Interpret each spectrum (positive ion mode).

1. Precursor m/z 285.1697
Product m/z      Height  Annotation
    81.0701        0.31     C6H9+
    93.0700        0.30 C7H9+ (loss of C8H16O5)
    95.0856        0.38 C7H11+ (loss of C8H14O5)
   107.0856        0.22 C8H11+ (loss of C7H14O5)
   121.1011        0.20 C9H13+ (loss of C6H12O5)
   123.0805        0.34 C8H11O+ (loss of C7H14O4)
   137.1326        0.97 C10H17+ (loss of C5H8O5)
   139.0753        0.41 C8H11O2+ (loss of C7H14O3)
   147.0805        0.24 C10H11O+ (loss of C5H14O4)
   165.0911        0.84 C10H13O2+ (loss of C5H12O3)
   193.0860        0.43
   195.1380        0.29 C12H19O2+ (loss of C3H6O3)
   203.1432        0.38 C14H19O+ (loss of CH6O4)
   211.0966        1.00 C11H15O4+ (loss of C4H10O)
   221.1537        0.29 C14H21O2+ (loss of CH2O2 + H2O)
   227.1277        0.49 C12H19O4+ (loss of C3H6O)
   249.1486        0.41 C15H21O3+ (loss of 2 H2O)
   267.1595        0.36 C15H23O4+ (loss of H2O)
Annotation?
C15H25O5+; most likely C15H24O5 as [M+H]+. No structure assigned. Confidence 0.93. Eluted at 6.2 min.

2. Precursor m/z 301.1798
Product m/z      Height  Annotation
    93.0700        0.06     C7H9+
    95.0856        0.07    C7H11+
   105.0699        0.08 C8H9+ (loss of C11H16O3)
   107.0856        0.21 C8H11+ (loss of C11H14O3)
   121.0648        1.00 C8H9O+ (loss of C11H16O2)
   133.1012        0.17 C10H13+ (loss of C9H12O3)
   135.0804        0.09 C9H11O+ (loss of C10H14O2)
   147.0806        0.18 C10H11O+ (loss of C9H14O2)
   149.0962        0.10 C10H13O+ (loss of C9H12O2)
   159.0806        0.07 C11H11O+ (loss of C8H14O2)
   163.1117        0.11 C11H15O+ (loss of C8H10O2)
   167.1069        0.06 C10H15O2+ (loss of C9H10O)
   173.0962        0.14 C12H13O+ (loss of C7H12O2)
   241.1594        0.13 C17H21O+ (loss of C2H4O2)
   255.1746        0.08 C18H23O+ (loss of CH2O2)
   265.1595        0.20 C19H21O+ (loss of 2 H2O)
   283.1686        0.11 C19H23O2+ (loss of H2O)
   301.1797        0.37 C19H25O3+ (precursor)
Identity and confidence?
Ion formula C19H25O3+; adduct and structure open. Confidence 1.00. Eluted at 6.2 min.

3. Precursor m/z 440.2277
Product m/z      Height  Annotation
    99.0440        0.39   C5H7O2+
   107.0855        0.35    C8H11+
   313.1437        0.39 C19H21O4+ (loss of C3H13NO4)
   313.1803        0.34 C20H25O3+ (loss of C2H9NO5)
   341.1382        0.30 C20H21O5+ (loss of C2H13NO3)
   341.1753        0.77 C21H25O4+ (loss of CH9NO4)
   345.1703        0.31 C20H25O5+ (loss of C2H9NO3)
   359.1480        0.58
   359.1860        0.80 C21H27O5+ (loss of CH7NO3)
   369.1703        0.41 C22H25O5+ (loss of H9NO3)
   377.1552        0.54
   377.2035        0.36
   387.1423        0.51
   387.1808        0.93 C22H27O6+ (loss of 2 H2O + NH3)
   405.1532        0.96
   405.1920        1.00 C22H29O7+ (loss of H2O + NH3)
   423.1562        0.61
   423.2059        0.36
What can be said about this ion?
Ion formula C22H34NO8+; adduct and structure open. Confidence 0.99. Eluted at 6.2 min.

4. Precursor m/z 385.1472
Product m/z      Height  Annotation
    81.0703        0.02     C6H9+
    93.0702        0.02     C7H9+
    95.0856        0.02    C7H11+
   107.0857        0.02    C8H11+
   109.0647        0.02    C7H9O+
   117.0548        0.02   C5H9O3+
   117.0911        0.03  C6H13O2+
   127.0368        0.02 C4H8NaO3+
   195.0629        0.23 C8H12NaO4+ (loss of C8H14O5)
   213.0734        0.32 C8H14NaO5+ (loss of C8H12O4)
   281.0997        0.29 C12H18NaO6+ (loss of C4H8O3)
   299.1102        0.26 C12H20NaO7+ (loss of C4H6O2)
   304.1621        0.02
   322.1721        0.02
   332.1561        0.02
   350.1677        0.04
   368.1775        0.03
   385.1467        1.00 C16H26NaO9+ (precursor)
Annotation?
C16H26NaO9+; most likely C16H26O9 as [M+Na]+. No structure assigned. Confidence 0.98. Eluted at 6.3 min.
Ranked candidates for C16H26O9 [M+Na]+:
CC(O)CC(=O)OC(C)CC(=O)OC(C)CC(=O)OC(C)CC(=O)O: 46%
CCC(O)C(=O)OC(CC)C(=O)OC(CC)C(=O)OC(CC)C(=O)O: 4%
something else: 50%

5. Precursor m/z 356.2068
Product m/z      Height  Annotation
    79.0545        0.54     C6H7+
    81.0701        0.36     C6H9+
    91.0542        1.00     C7H7+
    93.0699        0.50     C7H9+
    95.0855        0.37    C7H11+
   105.0700        0.71     C8H9+
   117.0699        0.64     C9H9+
   119.0856        0.44    C9H11+
   129.0699        0.84    C10H9+
   131.0856        0.99   C10H11+
   143.0856        0.75   C11H11+
   145.1013        0.53   C11H13+
   155.0856        0.37   C12H11+
   157.1013        0.59 C12H13+ (loss of C6H17NO6)
   249.1120        0.41
   303.1591        0.41 C18H23O4+ (loss of 2 H2O + NH3)
   321.1698        0.58 C18H25O5+ (loss of H2O + NH3)
   339.1807        0.34 C18H27O6+ (loss of NH3)
What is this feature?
C18H30NO6+; most likely C18H26O6 as [M+NH4]+. No structure assigned. Confidence 0.94. Eluted at 6.3 min.

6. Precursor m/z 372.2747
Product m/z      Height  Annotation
    81.0701        0.29     C6H9+
    85.0286        0.80   C4H5O2+
    95.0856        0.36    C7H11+
   109.1013        0.12    C8H13+
   119.0857        0.04    C9H11+
   133.1013        0.05   C10H13+
   144.1020        0.05 C7H14NO2+
   149.1326        0.04   C11H17+
   151.1483        0.21   C11H19+
   175.1482        0.13 C13H19+ (loss of C7H19NO5)
   193.1588        0.08 C13H21O+ (loss of C7H17NO4)
   273.1486        0.04
   291.1593        0.06
   295.1909        0.08 C17H27O4+ (loss of C3H11NO)
   309.1697        0.04
   319.1543        0.06
   337.1647        0.09
   372.2751        1.00 C20H38NO5+ (precursor)
What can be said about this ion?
Lipid: CAR 13:1;O (C20H37NO5, [M+H]+). Eluted at 6.3 min.

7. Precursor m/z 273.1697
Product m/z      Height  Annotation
    79.0545        0.07 C6H7+ (loss of C8H18O5)
    85.0286        0.05 C4H5O2+ (loss of C10H20O3)
    93.0700        0.06 C7H9+ (loss of C7H16O5)
    95.0856        0.09 C7H11+ (loss of C7H14O5)
   107.0492        0.09 C7H7O+ (loss of C7H18O4)
   109.1013        0.07 C8H13+ (loss of C6H12O5)
   113.0234        0.04 C5H5O3+ (loss of C9H20O2)
   121.0649        0.07 C8H9O+ (loss of C6H16O4)
   151.1119        0.07 C10H15O+ (loss of C4H10O4)
   153.0547        0.09
   155.1068        0.06 C9H15O2+ (loss of C5H10O3)
   159.1171        0.05 C12H15+ (loss of C2H10O5)
   177.1275        0.06 C12H17O+ (loss of C2H8O4)
   191.1431        0.49 C13H19O+ (loss of CH6O4)
   195.1380        0.17 C12H19O2+ (loss of C2H6O3)
   219.1382        0.39 C14H19O2+ (loss of 3 H2O)
   237.1487        1.00 C14H21O3+ (loss of 2 H2O)
   255.1592        0.07 C14H23O4+ (loss of H2O)
Which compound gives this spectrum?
C14H25O5+; most likely C14H24O5 as [M+H]+. No structure assigned. Confidence 0.91. Eluted at 6.4 min.

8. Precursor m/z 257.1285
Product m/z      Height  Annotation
    95.0856        0.08 C7H11+ (loss of C8H6N2O2)
    97.0648        0.07 C6H9O+ (loss of C9H8N2O)
   119.0855        0.07 C9H11+ (loss of C6H6N2O2)
   133.1011        0.06 C10H13+ (loss of C5H4N2O2)
   184.1119        0.07 C13H14N+ (loss of C2H3NO2)
   193.1591        0.22
   200.0944        0.10 C12H12N2O+•
   201.1391        0.08 C13H17N2+ (loss of C2O2)
   212.1071        0.20 C14H14NO+ (loss of CH3NO)
   221.1540        0.22
   228.0889        0.33 C13H12N2O2+•
   229.0978        0.36 C13H13N2O2+ (loss of C2H4)
   229.1342        0.60 C14H17N2O+ (loss of CO)
   239.1649        0.10
   240.1020        0.07 C15H14NO2+ (loss of NH3)
   241.0970        0.08 C14H13N2O2+ (loss of CH4)
   242.1052        0.51 C14H14N2O2+•
   257.1290        1.00 C15H17N2O2+ (precursor)
What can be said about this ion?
Ion formula C15H17N2O2+; adduct and structure open. Confidence 1.00. Eluted at 6.4 min.

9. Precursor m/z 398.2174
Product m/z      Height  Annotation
   115.0754        0.27  C6H11O2+
   117.0909        0.24  C6H13O2+
   131.0703        0.87  C6H11O3+
   271.1330        0.27 C17H19O3+ (loss of C3H13NO4)
   289.1440        0.27 C17H21O4+ (loss of C3H11NO3)
   299.1642        0.45 C19H23O3+ (loss of CH9NO4)
   317.1383        0.38 C18H21O5+ (loss of C2H11NO2)
   317.1749        0.57 C19H25O4+ (loss of CH7NO3)
   321.1699        0.25 C18H25O5+ (loss of C2H7NO2)
   327.1596        0.30 C20H23O4+ (loss of H9NO3)
   335.1489        0.38 C18H23O6+ (loss of C2H9NO)
   335.1855        0.29 C19H27O5+ (loss of CH5NO2)
   345.1323        0.29
   345.1702        0.74 C20H25O5+ (loss of 2 H2O + NH3)
   363.1431        0.63
   363.1806        1.00 C20H27O6+ (loss of H2O + NH3)
   381.1537        0.47
   381.1919        0.45 C20H29O7+ (loss of NH3)
Which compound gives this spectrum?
C20H32NO7+; most likely C20H28O7 as [M+NH4]+. No structure assigned. Confidence 0.98. Eluted at 6.5 min.

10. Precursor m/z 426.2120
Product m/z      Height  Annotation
    99.0441        0.84   C5H7O2+
   107.0855        0.20    C8H11+
   119.0856        0.19    C9H11+
   165.0913        0.22 C10H13O2+
   183.1015        0.21 C10H15O3+
   215.1273        0.66 C11H19O4+
   285.1490        0.22 C18H21O3+ (loss of C3H11NO5)
   299.1644        0.25 C19H23O3+ (loss of C2H9NO5)
   317.1749        0.22 C19H25O4+ (loss of C2H7NO4)
   327.1593        0.36 C20H23O4+ (loss of CH9NO4)
   331.1541        0.28 C19H23O5+ (loss of C2H9NO3)
   345.1702        0.59 C20H25O5+ (loss of CH7NO3)
   355.1532        0.21 C21H23O5+ (loss of H9NO3)
   363.1803        0.42 C20H27O6+ (loss of CH5NO2)
   373.1646        0.58 C21H25O6+ (loss of 2 H2O + NH3)
   373.2030        0.25
   391.1756        1.00 C21H27O7+ (loss of H2O + NH3)
   409.1901        0.40
What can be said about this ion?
C21H32NO8+; most likely C21H28O8 as [M+NH4]+. No structure assigned. Confidence 0.96. Eluted at 6.5 min.

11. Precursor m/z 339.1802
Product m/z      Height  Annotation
    79.0544        0.46     C6H7+
    81.0700        0.34     C6H9+
    91.0543        1.00     C7H7+
    93.0700        0.38     C7H9+
    95.0492        0.25    C6H7O+
   105.0699        0.72     C8H9+
   117.0699        0.47     C9H9+
   119.0856        0.39    C9H11+
   128.0620        0.38   C10H8+•
   129.0698        0.53    C10H9+
   131.0856        0.50   C10H11+
   133.1013        0.34   C10H13+
   142.0778        0.22  C11H10+•
   143.0856        0.54 C11H11+ (loss of C7H16O6)
   145.1012        0.26 C11H13+ (loss of C7H14O6)
   157.1013        0.38 C12H13+ (loss of C6H14O6)
   161.0961        0.25 C11H13O+ (loss of C7H14O5)
   179.1066        0.24 C11H15O2+ (loss of C7H12O4)
What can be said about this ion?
C18H27O6+; most likely C18H26O6 as [M+H]+. No structure assigned. Confidence 0.97. Eluted at 6.5 min.

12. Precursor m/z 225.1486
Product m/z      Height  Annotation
    81.0701        0.10 C6H9+ (loss of C7H12O3)
    95.0492        0.11 C6H7O+ (loss of C7H14O2)
    97.0649        0.17 C6H9O+ (loss of C7H12O2)
   105.0699        0.10 C8H9+ (loss of C5H12O3)
   107.0855        0.10 C8H11+ (loss of C5H10O3)
   109.0649        0.88 C7H9O+ (loss of C6H12O2)
   119.0856        0.11 C9H11+ (loss of C4H10O3)
   121.1012        0.11 C9H13+ (loss of C4H8O3)
   123.0805        0.13 C8H11O+ (loss of C5H10O2)
   125.0598        0.10 C7H9O2+ (loss of C6H12O)
   133.1012        0.12 C10H13+ (loss of C3H8O3)
   147.1169        0.19 C11H15+ (loss of C2H6O3)
   149.0962        0.12 C10H13O+ (loss of C3H8O2)
   151.1118        0.14 C10H15O+ (loss of C3H6O2)
   165.0912        0.12 C10H13O2+ (loss of C3H8O)
   165.1275        1.00 C11H17O+ (loss of C2H4O2)
   207.1382        0.22 C13H19O2+ (loss of H2O)
   225.1465        0.22 C13H21O3+ (precursor)
Identity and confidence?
Ion formula C13H21O3+; adduct and structure open. Confidence 1.00. Eluted at 6.5 min.

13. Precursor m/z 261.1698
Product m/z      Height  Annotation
    81.0337        0.06 C5H5O+ (loss of C8H20O4)
    81.0701        0.05 C6H9+ (loss of C7H16O5)
    91.0543        0.04 C7H7+ (loss of C6H18O5)
    95.0491        0.05 C6H7O+ (loss of C7H18O4)
    95.0856        0.04 C7H11+ (loss of C6H14O5)
   105.0700        0.05 C8H9+ (loss of C5H16O5)
   119.0856        0.04 C9H11+ (loss of C4H14O5)
   133.1013        0.10 C10H13+ (loss of C3H12O5)
   147.1169        0.10 C11H15+ (loss of C2H10O5)
   151.1119        0.08 C10H15O+ (loss of C3H10O4)
   165.1275        1.00 C11H17O+ (loss of C2H8O4)
   175.1119        0.04 C12H15O+ (loss of CH10O4)
   193.1225        0.06 C12H17O2+ (loss of CH8O3)
   215.1436        0.04
   225.1485        0.21 C13H21O3+ (loss of 2 H2O)
   243.1385        0.06
Best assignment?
C13H25O5+; most likely C13H24O5 as [M+H]+. No structure assigned. Confidence 0.95. Eluted at 6.5 min.

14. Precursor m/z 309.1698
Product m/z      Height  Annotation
    93.0699        0.33     C7H9+
    95.0492        0.35    C6H7O+
   101.0598        0.95   C5H9O2+
   102.0631        0.38
   133.1013        0.36 C10H13+ (loss of C7H12O5)
   135.0805        0.48 C9H11O+ (loss of C8H14O4)
   145.1013        0.61 C11H13+ (loss of C6H12O5)
   159.1169        0.38 C12H15+ (loss of C5H10O5)
   161.0962        0.33 C11H13O+ (loss of C6H12O4)
   185.1324        0.41 C14H17+ (loss of C3H8O5)
   217.0863        0.35
   227.1432        0.51 C16H19O+ (loss of CH6O4)
   231.1020        0.34 C14H15O3+ (loss of C3H10O2)
   245.1537        0.79 C16H21O2+ (loss of CH2O2 + H2O)
   255.1382        0.48 C17H19O2+ (loss of 3 H2O)
   273.1486        1.00 C17H21O3+ (loss of 2 H2O)
   291.1593        0.60 C17H23O4+ (loss of H2O)
   309.1697        0.76 C17H25O5+ (precursor)
What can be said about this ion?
C17H25O5+; most likely C17H24O5 as [M+H]+. No structure assigned. Confidence 0.80. Eluted at 6.5 min.

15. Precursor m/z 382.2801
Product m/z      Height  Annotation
    97.0649        0.24    C6H9O+
   115.0754        1.00  C6H11O2+
   117.0911        0.31  C6H13O2+
   127.0755        0.09  C7H11O2+
   173.1173        0.06  C9H17O3+
   175.1330        0.11  C9H19O3+
   231.1594        0.07
   283.1332        0.05
   283.1691        0.06
   301.1438        0.14
   301.1800        0.09
   319.1543        0.15
   329.1383        0.12
   329.1754        0.13
   347.1487        0.24
   347.1861        0.19
   365.1596        0.23
   365.1975        0.08
Annotation?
C18H40NO7+; most likely C18H36O7 as [M+NH4]+. No structure assigned. Confidence 0.97. Eluted at 6.5 min.

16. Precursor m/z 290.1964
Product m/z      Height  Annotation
    81.0337        0.45    C5H5O+
    83.0857        0.08    C6H11+
    85.1013        0.13    C6H13+
    95.0855        0.12 C7H11+ (loss of C7H17NO5)
   109.1013        0.08 C8H13+ (loss of C6H15NO5)
   113.0961        0.14 C7H13O+ (loss of C7H15NO4)
   127.0390        0.93 C6H7O3+ (loss of C8H21NO2)
   135.1169        0.10 C10H15+ (loss of C4H13NO5)
   143.0703        0.12 C7H11O3+ (loss of C7H17NO2)
   172.9553        0.08
   177.1276        0.17 C12H17O+ (loss of C2H11NO4)
   191.1432        0.18 C13H19O+ (loss of CH9NO4)
   195.1380        0.27 C12H19O2+ (loss of C2H9NO3)
   219.1381        0.25 C14H19O2+ (loss of H9NO3)
   223.0966        0.12
   237.1487        1.00 C14H21O3+ (loss of 2 H2O + NH3)
   255.1593        0.65 C14H23O4+ (loss of H2O + NH3)
   273.1694        0.09 C14H25O5+ (loss of NH3)
Annotation?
C14H28NO5+; most likely C14H24O5 as [M+NH4]+. No structure assigned. Confidence 1.00. Eluted at 6.6 min.

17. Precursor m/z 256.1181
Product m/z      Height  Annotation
    79.0180        0.16 C5H3O+ (loss of C7H15NO4)
    79.0544        0.18 C6H7+ (loss of C6H11NO5)
    81.0337        0.09 C5H5O+ (loss of C7H13NO4)
    91.0543        0.16 C7H7+ (loss of C5H11NO5)
    93.0700        0.27 C7H9+ (loss of C5H9NO5)
    95.0492        0.08 C6H7O+ (loss of C6H11NO4)
   103.0542        0.12 C8H7+ (loss of C4H11NO5)
   121.0649        1.00 C8H9O+ (loss of C4H9NO4)
   127.0390        0.06 C6H7O3+ (loss of C6H11NO2)
   128.0424        0.05
   149.0598        0.69 C9H9O2+ (loss of C3H9NO3)
   192.1465        0.06
   220.1417        0.04
   238.1521        0.09
   239.1281        0.04
What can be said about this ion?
Ion formula C12H18NO5+; adduct and structure open. Confidence 0.90. Eluted at 6.6 min.

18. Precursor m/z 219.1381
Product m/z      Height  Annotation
    81.0702        0.22 C6H9+ (loss of C8H10O2)
    93.0701        0.19 C7H9+ (loss of C7H10O2)
    95.0856        0.28 C7H11+ (loss of C7H8O2)
   101.0599        0.27 C5H9O2+ (loss of C9H10)
   105.0700        0.26 C8H9+ (loss of C6H10O2)
   117.0699        0.21 C9H9+ (loss of C5H10O2)
   119.0856        0.28 C9H11+ (loss of C5H8O2)
   131.0857        0.50 C10H11+ (loss of C4H8O2)
   133.1014        0.21 C10H13+ (loss of C4H6O2)
   145.1014        0.50 C11H13+ (loss of C3H6O2)
   159.0807        0.39 C11H11O+ (loss of C3H8O)
   159.1171        0.74 C12H15+ (loss of C2H4O2)
   173.0964        0.80 C12H13O+ (loss of C2H6O)
   173.1326        0.58 C13H17+ (loss of CH2O2)
   201.0908        0.67
   201.1272        0.31 C14H17O+ (loss of H2O)
   201.1636        0.22
   219.1368        1.00 C14H19O2+ (precursor)
What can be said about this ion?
Ion formula C14H19O2+; adduct and structure open. Confidence 1.00. Eluted at 6.6 min.

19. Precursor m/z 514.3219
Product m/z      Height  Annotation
    81.0701        0.13     C6H9+
    87.0442        0.13   C4H7O2+
    89.0598        0.69   C4H9O2+
    99.0442        1.00   C5H7O2+
    99.0805        0.24   C6H11O+
   117.0546        0.04   C5H9O3+
   133.0860        0.59  C6H13O3+
   143.1068        0.09  C8H15O2+
   151.0967        0.04  C6H15O4+
   177.1126        0.12  C8H17O4+
   215.1274        0.07 C11H19O4+
   231.1587        0.06 C12H23O4+
   259.1531        0.04
   303.1807        0.13
   347.2075        0.08
   497.2974        0.11
Annotation?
C23H48NO11+; most likely C23H44O11 as [M+NH4]+. No structure assigned. Confidence 0.96. Eluted at 6.6 min.

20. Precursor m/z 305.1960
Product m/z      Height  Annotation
    81.0337        0.55    C5H5O+
    85.1013        0.18    C6H13+
    95.0492        0.18    C6H7O+
    95.0856        0.22    C7H11+
   113.0961        0.24 C7H13O+ (loss of C8H16O5)
   123.0441        0.20 C7H7O2+ (loss of C8H22O4)
   141.0547        0.48 C7H9O3+ (loss of C8H20O3)
   151.1118        1.00 C10H15O+ (loss of C5H14O5)
   155.0704        0.20 C8H11O3+ (loss of C7H18O3)
   157.0862        0.23 C8H13O3+ (loss of C7H16O3)
   159.0654        0.18 C7H11O4+ (loss of C8H18O2)
   177.1275        0.82 C12H17O+ (loss of C3H12O5)
   191.1431        0.57 C13H19O+ (loss of C2H10O5)
   208.0733        0.18
   219.1382        0.53 C14H19O2+ (loss of CH10O4)
   237.1487        0.49 C14H21O3+ (loss of CH8O3)
   251.1644        0.63 C15H23O3+ (loss of 3 H2O)
   269.1756        0.18 C15H25O4+ (loss of 2 H2O)
Identity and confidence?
C15H29O6+; most likely C15H28O6 as [M+H]+. No structure assigned. Confidence 0.94. Eluted at 6.6 min.

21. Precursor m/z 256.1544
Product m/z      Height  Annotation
    79.0181        0.14 C5H3O+ (loss of C8H19NO3)
    79.0545        0.19 C6H7+ (loss of C7H15NO4)
    85.1014        0.06 C6H13+ (loss of C7H9NO4)
    91.0543        0.15 C7H7+ (loss of C6H15NO4)
    93.0700        0.27 C7H9+ (loss of C6H13NO4)
    95.0492        0.10 C6H7O+ (loss of C7H15NO3)
    98.0602        0.07 C5H8NO+ (loss of C8H14O3)
   103.0543        0.15 C8H7+ (loss of C5H15NO4)
   107.0492        0.07 C7H7O+ (loss of C6H15NO3)
   121.0649        1.00 C8H9O+ (loss of C5H13NO3)
   135.0805        0.21 C9H11O+ (loss of C4H11NO3)
   144.0656        0.27 C6H10NO3+ (loss of C7H12O)
   149.0599        0.75
   182.1540        0.18 C11H20NO+ (loss of C2H2O3)
   210.1489        0.06 C12H20NO2+ (loss of CH2O2)
   228.1597        0.33 C12H22NO3+ (loss of CO)
   239.1281        0.06 C13H19O4+ (loss of NH3)
   256.1545        0.08 C13H22NO4+ (precursor)
Annotation?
Ion formula C13H22NO4+; adduct and structure open. Confidence 0.93. Eluted at 6.6 min.

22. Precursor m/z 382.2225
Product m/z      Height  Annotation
    96.0808        0.32
    97.0649        0.26    C6H9O+
   107.0856        0.13    C8H11+
   115.0754        1.00  C6H11O2+
   198.0762        0.42 C9H12NO4+ (loss of C11H20O2)
   216.0871        0.20 C9H14NO5+ (loss of C11H18O)
   273.1488        0.11 C17H21O3+ (loss of C3H11NO3)
   283.1698        0.10 C19H23O2+ (loss of CH9NO4)
   287.1644        0.13 C18H23O3+ (loss of C2H9NO3)
   301.1438        0.18 C18H21O4+ (loss of C2H11NO2)
   301.1800        0.16 C19H25O3+ (loss of CH7NO3)
   319.1544        0.22 C18H23O5+ (loss of C2H9NO)
   329.1378        0.15
   329.1753        0.22 C20H25O4+ (loss of 2 H2O + NH3)
   347.1486        0.35
   347.1862        0.39 C20H27O5+ (loss of H2O + NH3)
   365.1594        0.36
   365.1975        0.13
Which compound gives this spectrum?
Ion formula C20H32NO6+; adduct and structure open. Confidence 1.00. Eluted at 6.6 min.

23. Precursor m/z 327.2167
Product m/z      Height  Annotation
    81.0701        0.06     C6H9+
    93.0699        0.07     C7H9+
    95.0856        0.07    C7H11+
   107.0856        0.06    C8H11+
   109.0648        0.05    C7H9O+
   121.0648        0.08    C8H9O+
   123.0804        0.30   C8H11O+
   125.0962        0.07   C8H13O+
   131.0856        0.07 C10H11+ (loss of C8H20O5)
   145.1012        0.07 C11H13+ (loss of C7H18O5)
   149.0962        0.47 C10H13O+ (loss of C8H18O4)
   157.1014        0.05 C12H13+ (loss of C6H18O5)
   161.0962        0.06 C11H13O+ (loss of C7H18O4)
   163.1118        0.05 C11H15O+ (loss of C7H16O4)
   217.1589        0.13 C15H21O+ (loss of C3H10O4)
   255.1744        0.06 C18H23O+ (loss of H8O4)
   273.1851        0.19 C18H25O2+ (loss of 3 H2O)
   291.1956        1.00 C18H27O3+ (loss of 2 H2O)
Identity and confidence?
C18H31O5+; most likely C18H30O5 as [M+H]+. No structure assigned. Confidence 0.87. Eluted at 6.7 min.

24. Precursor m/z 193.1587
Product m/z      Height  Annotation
    79.0545        0.17 C6H7+ (loss of C7H14O)
    81.0700        0.10 C6H9+ (loss of C7H12O)
    91.0543        0.10 C7H7+ (loss of C6H14O)
    93.0700        0.08 C7H9+ (loss of C6H12O)
    95.0856        0.12 C7H11+ (loss of C6H10O)
   105.0699        0.15 C8H9+ (loss of C5H12O)
   107.0856        0.09 C8H11+ (loss of C5H10O)
   109.1012        0.09 C8H13+ (loss of C5H8O)
   119.0856        0.18 C9H11+ (loss of C4H10O)
   120.0526        0.11
   123.0805        0.17 C8H11O+ (loss of C5H10)
   133.1012        0.19 C10H13+ (loss of C3H8O)
   147.0805        0.10
   147.1169        0.17 C11H15+ (loss of C2H6O)
   151.0755        0.08
   175.1120        0.10
   175.1482        0.11 C13H19+ (loss of H2O)
   193.1586        1.00 C13H21O+ (precursor)
What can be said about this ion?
Ion formula C13H21O+; adduct and structure open. Confidence 1.00. Eluted at 6.7 min.

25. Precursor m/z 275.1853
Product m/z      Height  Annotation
    81.0700        0.12 C6H9+ (loss of C8H18O5)
    85.1012        0.20 C6H13+ (loss of C8H14O5)
    95.0855        0.14 C7H11+ (loss of C7H16O5)
    97.0648        0.12 C6H9O+ (loss of C8H18O4)
   101.0597        0.10 C5H9O2+ (loss of C9H18O3)
   109.0648        0.10 C7H9O+ (loss of C7H18O4)
   111.0440        0.11 C6H7O2+ (loss of C8H20O3)
   113.0597        0.09 C6H9O2+ (loss of C8H18O3)
   113.0960        0.22 C7H13O+ (loss of C7H14O4)
   129.0546        0.14 C6H9O3+ (loss of C8H18O2)
   137.0597        0.10 C8H9O2+ (loss of C6H18O3)
   155.1066        0.09 C9H15O2+ (loss of C5H12O3)
   161.1324        0.12 C12H17+ (loss of C2H10O5)
   175.1481        0.10 C13H19+ (loss of CH8O5)
   193.1586        0.75 C13H21O+ (loss of CH6O4)
   203.1430        0.09 C14H19O+ (loss of H8O4)
   221.1536        1.00 C14H21O2+ (loss of 3 H2O)
   239.1641        0.47 C14H23O3+ (loss of 2 H2O)
Annotation?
C14H27O5+; most likely C14H26O5 as [M+H]+. No structure assigned. Confidence 0.99. Eluted at 6.7 min.

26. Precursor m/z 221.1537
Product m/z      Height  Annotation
    81.0701        0.04 C6H9+ (loss of C8H12O2)
    93.0699        0.04 C7H9+ (loss of C7H12O2)
    95.0855        0.05 C7H11+ (loss of C7H10O2)
   105.0699        0.05 C8H9+ (loss of C6H12O2)
   119.0856        0.08 C9H11+ (loss of C5H10O2)
   123.0804        0.09 C8H11O+ (loss of C6H10O)
   133.1012        0.05 C10H13+ (loss of C4H8O2)
   161.0962        0.04 C11H13O+ (loss of C3H8O)
   161.1326        0.11 C12H17+ (loss of C2H4O2)
   175.1482        0.05 C13H19+ (loss of CH2O2)
   193.1588        1.00 C13H21O+ (loss of CO)
   203.1431        0.05 C14H19O+ (loss of H2O)
   221.1537        0.35 C14H21O2+ (precursor)
Identity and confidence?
Ion formula C14H21O2+; adduct and structure open. Confidence 1.00. Possibly an in-source product of scan 25. Eluted at 6.7 min.

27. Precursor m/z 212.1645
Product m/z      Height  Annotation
    79.0544        0.08 C6H7+ (loss of C6H15NO2)
    81.0701        0.28 C6H9+ (loss of C6H13NO2)
    83.0857        0.32 C6H11+ (loss of C6H11NO2)
    93.0700        0.29 C7H9+ (loss of C5H13NO2)
    95.0856        0.14 C7H11+ (loss of C5H11NO2)
    97.0649        0.13 C6H9O+ (loss of C6H13NO)
   100.0757        0.09 C5H10NO+ (loss of C7H12O)
   107.0856        0.23 C8H11+ (loss of C4H11NO2)
   109.1013        0.09 C8H13+ (loss of C4H9NO2)
   111.0805        0.12 C7H11O+ (loss of C5H11NO)
   121.1012        0.16 C9H13+ (loss of C3H9NO2)
   149.1326        0.64 C11H17+ (loss of CH5NO2)
   159.1170        0.12 C12H15+ (loss of 2 H2O + NH3)
   166.1591        0.91 C11H20N+ (loss of CH2O2)
   167.1431        0.20 C11H19O+ (loss of CH3NO)
   184.1696        0.12 C11H22NO+ (loss of CO)
   194.1540        0.19 C12H20NO+ (loss of H2O)
   212.1645        1.00 C12H22NO2+ (precursor)
Best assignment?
Ion formula C12H22NO2+; adduct and structure open. Confidence 1.00. Eluted at 6.7 min.

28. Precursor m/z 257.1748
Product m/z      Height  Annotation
    81.0700        0.12 C6H9+ (loss of C8H16O4)
    85.1013        0.18 C6H13+ (loss of C8H12O4)
    95.0855        0.14 C7H11+ (loss of C7H14O4)
    97.0648        0.23 C6H9O+ (loss of C8H16O3)
   101.0597        0.13 C5H9O2+ (loss of C9H16O2)
   109.1012        0.09 C8H13+ (loss of C6H12O4)
   111.0441        0.14 C6H7O2+ (loss of C8H18O2)
   113.0597        0.17 C6H9O2+ (loss of C8H16O2)
   113.0961        0.18 C7H13O+ (loss of C7H12O3)
   119.0855        0.09 C9H11+ (loss of C5H14O4)
   125.0597        0.12 C7H9O2+ (loss of C7H16O2)
   127.1117        0.09 C8H15O+ (loss of C6H10O3)
   129.0546        0.10 C6H9O3+ (loss of C8H16O)
   155.1067        0.10 C9H15O2+ (loss of C5H10O2)
   161.1325        0.12 C12H17+ (loss of C2H8O4)
   193.1587        1.00 C13H21O+ (loss of CH2O2 + H2O)
   221.1537        0.80 C14H21O2+ (loss of 2 H2O)
   239.1642        0.35 C14H23O3+ (loss of H2O)
What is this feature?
Ion formula C14H25O4+; adduct and structure open. Confidence 1.00. Eluted at 6.7 min.

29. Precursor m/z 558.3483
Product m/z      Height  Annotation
    81.0701        0.12     C6H9+
    87.0442        0.14   C4H7O2+
    89.0598        0.74   C4H9O2+
    99.0441        1.00   C5H7O2+
    99.0805        0.26   C6H11O+
   133.0860        0.55  C6H13O3+
   143.1068        0.10  C8H15O2+
   177.1124        0.11  C8H17O4+
   187.1330        0.06 C10H19O3+
   303.1807        0.09 C15H27O6+
   347.2061        0.06
   541.3229        0.09 C25H49O12+ (loss of NH3)
Which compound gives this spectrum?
C25H52NO12+; most likely C25H48O12 as [M+NH4]+. No structure assigned. Confidence 0.99. Eluted at 6.7 min.

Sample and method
Source given for the study: environmental samples
MS platform: Q Exactive
Study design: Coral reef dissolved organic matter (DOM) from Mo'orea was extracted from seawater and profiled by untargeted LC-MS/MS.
Material: seawater DOM (PPL extract)
Method: Q Exactive LC-MS/MS, PPL extract
Setting: coral reef, Mo'orea
Data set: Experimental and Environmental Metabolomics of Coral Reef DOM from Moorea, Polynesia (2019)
